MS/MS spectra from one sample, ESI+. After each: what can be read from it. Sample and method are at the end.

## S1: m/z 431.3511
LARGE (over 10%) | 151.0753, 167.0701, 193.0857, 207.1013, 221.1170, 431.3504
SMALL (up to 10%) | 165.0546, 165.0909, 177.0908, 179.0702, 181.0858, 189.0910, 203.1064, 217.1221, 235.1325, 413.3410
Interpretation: Composition C28H47O3+; not identified further. tR 976 s.
Assigned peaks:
151.0753 = C9H11O2+
165.0546 = C9H9O3+
165.0909 = C10H13O2+
167.0701 = C9H11O3+
177.0908 = C11H13O2+
179.0702 = C10H11O3+
181.0858 = C10H13O3+
189.0910 = C12H13O2+
193.0857 = C11H13O3+
203.1064 = C13H15O2+
207.1013 = C12H15O3+
217.1221 = C14H17O2+
221.1170 = C13H17O3+
235.1325 = C14H19O3+ (loss of C14H28)
413.3410 = C28H45O2+ (loss of H2O)
431.3504 = C28H47O3+ precursor

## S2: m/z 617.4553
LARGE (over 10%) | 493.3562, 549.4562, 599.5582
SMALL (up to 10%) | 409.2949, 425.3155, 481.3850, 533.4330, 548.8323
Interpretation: Unassigned. tR 979 s.

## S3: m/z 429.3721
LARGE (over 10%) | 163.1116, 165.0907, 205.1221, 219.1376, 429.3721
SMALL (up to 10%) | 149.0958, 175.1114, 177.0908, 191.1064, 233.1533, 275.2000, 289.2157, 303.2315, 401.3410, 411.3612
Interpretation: Composition C29H49O2+; not identified further. tR 984 s.
Assigned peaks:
149.0958 = C10H13O+
163.1116 = C11H15O+
165.0907 = C10H13O2+
175.1114 = C12H15O+
177.0908 = C11H13O2+
191.1064 = C12H15O2+
205.1221 = C13H17O2+
219.1376 = C14H19O2+
233.1533 = C15H21O2+ (loss of C14H28)
275.2000 = C18H27O2+ (loss of C11H22)
289.2157 = C19H29O2+ (loss of C10H20)
303.2315 = C20H31O2+ (loss of C9H18)
401.3410 = C27H45O2+ (loss of C2H4)
411.3612 = C29H47O+ (loss of H2O)
429.3721 = C29H49O2+ precursor

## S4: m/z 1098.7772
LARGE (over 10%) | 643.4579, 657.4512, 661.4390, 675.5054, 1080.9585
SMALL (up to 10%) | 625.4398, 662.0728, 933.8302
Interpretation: No annotation. tR 990 s.

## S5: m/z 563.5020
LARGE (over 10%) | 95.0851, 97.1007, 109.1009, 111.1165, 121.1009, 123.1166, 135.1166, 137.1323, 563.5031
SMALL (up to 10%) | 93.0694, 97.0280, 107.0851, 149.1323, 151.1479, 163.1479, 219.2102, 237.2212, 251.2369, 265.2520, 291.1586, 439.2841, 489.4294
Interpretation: Composition C36H67O4+; not identified further. tR 996 s.
Assigned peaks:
93.0694 = C7H9+
95.0851 = C7H11+
97.0280 = C5H5O2+
97.1007 = C7H13+
107.0851 = C8H11+
109.1009 = C8H13+
111.1165 = C8H15+
121.1009 = C9H13+
123.1166 = C9H15+
135.1166 = C10H15+
137.1323 = C10H17+
149.1323 = C11H17+
151.1479 = C11H19+
163.1479 = C12H19+
219.2102 = C16H27+
237.2212 = C16H29O+
251.2369 = C17H31O+
265.2520 = C18H33O+
489.4294 = C32H57O3+ (loss of C4H10O)
563.5031 = C36H67O4+ precursor

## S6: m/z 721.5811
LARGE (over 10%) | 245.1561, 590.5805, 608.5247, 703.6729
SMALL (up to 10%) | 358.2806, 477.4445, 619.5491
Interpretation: Unassigned. tR 998 s.

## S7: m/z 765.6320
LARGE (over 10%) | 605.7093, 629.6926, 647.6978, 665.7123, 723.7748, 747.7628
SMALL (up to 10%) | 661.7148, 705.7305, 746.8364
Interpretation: Unassigned. tR 1002 s.

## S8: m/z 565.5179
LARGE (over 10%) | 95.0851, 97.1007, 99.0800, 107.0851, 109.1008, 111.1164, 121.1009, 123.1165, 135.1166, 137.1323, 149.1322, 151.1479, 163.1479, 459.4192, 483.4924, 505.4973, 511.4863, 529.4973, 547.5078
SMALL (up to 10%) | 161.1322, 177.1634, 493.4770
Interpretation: Composition C36H69O4+; not identified further. tR 1012 s.
Assigned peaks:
95.0851 = C7H11+
97.1007 = C7H13+
99.0800 = C6H11O+
107.0851 = C8H11+
109.1008 = C8H13+
111.1164 = C8H15+
121.1009 = C9H13+
123.1165 = C9H15+
135.1166 = C10H15+
137.1323 = C10H17+
149.1322 = C11H17+
151.1479 = C11H19+
161.1322 = C12H17+
163.1479 = C12H19+
177.1634 = C13H21+
483.4924 = C35H63+ (loss of CH6O4)
493.4770 = C36H61+ (loss of H8O4)
505.4973 = C34H65O2+ (loss of C2H4O2)
511.4863 = C36H63O+ (loss of 3 H2O)
529.4973 = C36H65O2+ (loss of 2 H2O)
547.5078 = C36H67O3+ (loss of H2O)

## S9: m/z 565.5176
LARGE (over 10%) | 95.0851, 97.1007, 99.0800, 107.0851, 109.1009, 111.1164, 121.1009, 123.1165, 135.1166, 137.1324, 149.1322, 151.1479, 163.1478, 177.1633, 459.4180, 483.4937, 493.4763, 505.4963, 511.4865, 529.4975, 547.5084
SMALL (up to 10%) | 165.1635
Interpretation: Composition C36H69O4+; not identified further. Likely class: Fatty Acyls. tR 1022 s.
Assigned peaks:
95.0851 = C7H11+
97.1007 = C7H13+
99.0800 = C6H11O+
107.0851 = C8H11+
109.1009 = C8H13+
111.1164 = C8H15+
121.1009 = C9H13+
123.1165 = C9H15+
135.1166 = C10H15+
137.1324 = C10H17+
149.1322 = C11H17+
151.1479 = C11H19+
163.1478 = C12H19+
165.1635 = C12H21+
177.1633 = C13H21+
493.4763 = C36H61+ (loss of H8O4)
505.4963 = C34H65O2+ (loss of C2H4O2)
511.4865 = C36H63O+ (loss of 3 H2O)
529.4975 = C36H65O2+ (loss of 2 H2O)
547.5084 = C36H67O3+ (loss of H2O)

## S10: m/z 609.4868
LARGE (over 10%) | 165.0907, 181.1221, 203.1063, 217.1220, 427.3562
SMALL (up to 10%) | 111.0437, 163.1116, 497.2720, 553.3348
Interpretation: Best ion formula, uncertain: C40H65O4+. tR 1036 s.
Assigned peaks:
111.0437 = C6H7O2+
163.1116 = C11H15O+
165.0907 = C10H13O2+
181.1221 = C11H17O2+
203.1063 = C13H15O2+
217.1220 = C14H17O2+
427.3562 = C29H47O2+ (loss of C11H18O2)

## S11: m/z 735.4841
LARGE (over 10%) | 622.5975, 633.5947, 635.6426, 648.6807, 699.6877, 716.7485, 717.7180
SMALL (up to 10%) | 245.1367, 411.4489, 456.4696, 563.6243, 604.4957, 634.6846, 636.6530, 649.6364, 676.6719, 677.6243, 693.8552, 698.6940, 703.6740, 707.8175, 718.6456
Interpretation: Unassigned. tR 1036 s.

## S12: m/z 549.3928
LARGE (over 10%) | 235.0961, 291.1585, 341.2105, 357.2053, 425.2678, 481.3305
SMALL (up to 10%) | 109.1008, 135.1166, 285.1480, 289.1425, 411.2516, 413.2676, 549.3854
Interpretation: Best ion formula, uncertain: C36H53O4+. Likely class: Prenol lipids. tR 1040 s.
Assigned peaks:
109.1008 = C8H13+
135.1166 = C10H15+
235.0961 = C13H15O4+
285.1480 = C18H21O3+
289.1425 = C17H21O4+
291.1585 = C17H23O4+
341.2105 = C22H29O3+
357.2053 = C22H29O4+ (loss of C14H24)
411.2516 = C26H35O4+ (loss of C10H18)
413.2676 = C26H37O4+ (loss of C10H16)
425.2678 = C27H37O4+ (loss of C9H16)
481.3305 = C31H45O4+ (loss of C5H8)

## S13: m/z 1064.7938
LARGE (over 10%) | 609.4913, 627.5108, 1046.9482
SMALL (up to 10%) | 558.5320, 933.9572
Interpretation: Not annotated. tR 1044 s.

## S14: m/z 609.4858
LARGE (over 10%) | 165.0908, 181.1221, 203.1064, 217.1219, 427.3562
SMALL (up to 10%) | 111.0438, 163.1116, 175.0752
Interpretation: Best ion formula, uncertain: C40H65O4+. tR 1046 s.
Assigned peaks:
111.0438 = C6H7O2+
163.1116 = C11H15O+
165.0908 = C10H13O2+
175.0752 = C11H11O2+
181.1221 = C11H17O2+
203.1064 = C13H15O2+
217.1219 = C14H17O2+
427.3562 = C29H47O2+ (loss of C11H18O2)

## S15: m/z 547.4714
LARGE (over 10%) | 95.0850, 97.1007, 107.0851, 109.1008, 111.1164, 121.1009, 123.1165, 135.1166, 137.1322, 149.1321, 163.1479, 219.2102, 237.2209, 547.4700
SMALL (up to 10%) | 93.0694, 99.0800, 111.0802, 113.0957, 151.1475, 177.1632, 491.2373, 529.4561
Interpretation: Likely formula C35H64O5 ([M+H-H2O]+, ion C35H63O4+). tR 1048 s.
Assigned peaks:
93.0694 = C7H9+
95.0850 = C7H11+
97.1007 = C7H13+
99.0800 = C6H11O+
107.0851 = C8H11+
109.1008 = C8H13+
111.0802 = C7H11O+
111.1164 = C8H15+
113.0957 = C7H13O+
121.1009 = C9H13+
123.1165 = C9H15+
135.1166 = C10H15+
137.1322 = C10H17+
149.1321 = C11H17+
151.1475 = C11H19+
163.1479 = C12H19+
177.1632 = C13H21+
219.2102 = C16H27+
237.2209 = C16H29O+
547.4700 = C35H63O4+ precursor

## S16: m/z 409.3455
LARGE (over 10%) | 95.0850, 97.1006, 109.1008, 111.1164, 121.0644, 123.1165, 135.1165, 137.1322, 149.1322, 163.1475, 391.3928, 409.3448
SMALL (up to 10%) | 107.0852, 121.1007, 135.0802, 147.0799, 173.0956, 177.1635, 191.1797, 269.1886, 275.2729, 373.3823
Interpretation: Composition C29H45O+; not identified further. tR 1050 s.
Assigned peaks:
95.0850 = C7H11+
97.1006 = C7H13+
107.0852 = C8H11+
109.1008 = C8H13+
111.1164 = C8H15+
121.0644 = C8H9O+
121.1007 = C9H13+
123.1165 = C9H15+
135.0802 = C9H11O+
135.1165 = C10H15+
137.1322 = C10H17+
147.0799 = C10H11O+
149.1322 = C11H17+
163.1475 = C12H19+
173.0956 = C12H13O+
177.1635 = C13H21+
191.1797 = C14H23+
269.1886 = C19H25O+ (loss of C10H20)
275.2729 = C20H35+ (loss of C9H10O)
409.3448 = C29H45O+ precursor

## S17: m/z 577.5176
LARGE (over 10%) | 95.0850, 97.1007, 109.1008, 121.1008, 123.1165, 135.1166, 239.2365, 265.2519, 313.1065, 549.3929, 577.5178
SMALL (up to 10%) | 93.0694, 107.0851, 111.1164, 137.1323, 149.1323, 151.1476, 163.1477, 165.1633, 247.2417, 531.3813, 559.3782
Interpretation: Likely formula C37H70O5 ([M+H-H2O]+, ion C37H69O4+). Likely class: Glycerolipids. tR 1072 s.
Assigned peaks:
93.0694 = C7H9+
95.0850 = C7H11+
97.1007 = C7H13+
107.0851 = C8H11+
109.1008 = C8H13+
111.1164 = C8H15+
121.1008 = C9H13+
123.1165 = C9H15+
135.1166 = C10H15+
137.1323 = C10H17+
149.1323 = C11H17+
151.1476 = C11H19+
163.1477 = C12H19+
165.1633 = C12H21+
239.2365 = C16H31O+
247.2417 = C18H31+
265.2519 = C18H33O+
577.5178 = C37H69O4+ precursor

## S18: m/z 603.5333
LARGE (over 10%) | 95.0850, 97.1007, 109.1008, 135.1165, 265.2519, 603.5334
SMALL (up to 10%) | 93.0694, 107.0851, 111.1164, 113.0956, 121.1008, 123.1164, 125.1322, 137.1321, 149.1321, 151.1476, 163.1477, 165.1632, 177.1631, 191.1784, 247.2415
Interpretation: Likely formula C39H72O5 ([M+H-H2O]+, ion C39H71O4+). tR 1075 s.
Assigned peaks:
93.0694 = C7H9+
95.0850 = C7H11+
97.1007 = C7H13+
107.0851 = C8H11+
109.1008 = C8H13+
111.1164 = C8H15+
113.0956 = C7H13O+
121.1008 = C9H13+
123.1164 = C9H15+
125.1322 = C9H17+
135.1165 = C10H15+
137.1321 = C10H17+
149.1321 = C11H17+
151.1476 = C11H19+
163.1477 = C12H19+
165.1632 = C12H21+
177.1631 = C13H21+
191.1784 = C14H23+
247.2415 = C18H31+
265.2519 = C18H33O+
603.5334 = C39H71O4+ precursor

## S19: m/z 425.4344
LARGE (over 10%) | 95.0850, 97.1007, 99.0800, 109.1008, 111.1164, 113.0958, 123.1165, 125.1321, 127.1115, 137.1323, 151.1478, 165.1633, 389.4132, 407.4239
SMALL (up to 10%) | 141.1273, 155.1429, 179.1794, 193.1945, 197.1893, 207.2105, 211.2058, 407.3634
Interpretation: Likely formula C28H56O2 ([M+H]+, ion C28H57O2+). tR 1079 s.
Assigned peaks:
95.0850 = C7H11+
97.1007 = C7H13+
99.0800 = C6H11O+
109.1008 = C8H13+
111.1164 = C8H15+
113.0958 = C7H13O+
123.1165 = C9H15+
125.1321 = C9H17+
127.1115 = C8H15O+
137.1323 = C10H17+
141.1273 = C9H17O+
151.1478 = C11H19+
155.1429 = C10H19O+
165.1633 = C12H21+
179.1794 = C13H23+
193.1945 = C14H25+
197.1893 = C13H25O+
207.2105 = C15H27+
211.2058 = C14H27O+
389.4132 = C28H53+ (loss of 2 H2O)
407.4239 = C28H55O+ (loss of H2O)

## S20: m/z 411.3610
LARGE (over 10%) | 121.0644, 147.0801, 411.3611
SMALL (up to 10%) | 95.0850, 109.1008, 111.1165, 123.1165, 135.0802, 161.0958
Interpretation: Composition C29H47O+; not identified further. tR 1084 s.
Assigned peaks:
95.0850 = C7H11+
109.1008 = C8H13+
111.1165 = C8H15+
121.0644 = C8H9O+
123.1165 = C9H15+
135.0802 = C9H11O+
147.0801 = C10H11O+
161.0958 = C11H13O+
411.3611 = C29H47O+ precursor

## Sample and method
Source given for the study: soil microbial community
Acquired on: LTQ Orbitrap Velos Pro
Method: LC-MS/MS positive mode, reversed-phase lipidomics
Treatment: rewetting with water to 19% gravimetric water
Time: 20 min after wet-up
Material: arid grassland soil
Study: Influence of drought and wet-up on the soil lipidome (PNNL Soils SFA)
Tags: soil lipidomics, drought, wet-up
